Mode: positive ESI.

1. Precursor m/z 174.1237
> 50 %:
60.081 [C3H10N+]; 174.124 [C7H16N3O2+ (precursor)]
15–50 %:
58.066 [C3H8N+]; 70.066 [C4H8N+]; 86.097 [C5H12N+ loss of C2H4N2O2]; 87.044 [C4H7O2+ loss of C3H9N3]; 116.071 [C5H10NO2+ loss of C2H6N2]
≤ 15 %:
59.073; 69.070 [C5H9+]; 71.061 [C3H7N2+]; 72.081 [C4H10N+]; 86.060 [C4H8NO+ loss of C3H8N2O]; 98.060 [C5H8NO+ loss of C2H8N2O]; 104.071 [C4H10NO2+ loss of C3H6N2]; 112.076 [C6H10NO+ loss of CH6N2O]; 114.055 [C5H8NO2+ loss of C2H8N2]; 117.055; 128.107; 129.102 [C6H13N2O+ loss of CH3NO]; 130.050; 158.081; 159.077
Result: Ion formula C7H16N3O2+; adduct and structure open. Confidence 0.94. Retention 0.6 min.
Candidates for C7H16N3O2 [M]+, with the chance of each: C[N+](C)(C)CC(=O)NCC(N)=O (in silico), p=12%; C[N+](C)=C(N)NCCCC(=O)O (in silico), p=3%; not listed, p=85%

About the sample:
Organism or sample type: Mus musculus
Acquired on: Q Exactive
Study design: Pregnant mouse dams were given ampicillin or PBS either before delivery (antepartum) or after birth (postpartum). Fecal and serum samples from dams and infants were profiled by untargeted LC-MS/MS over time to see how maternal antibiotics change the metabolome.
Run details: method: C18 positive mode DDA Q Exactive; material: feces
Title: Maternal Infant Mouse Antibiotics
Keywords: antibiotics, milk
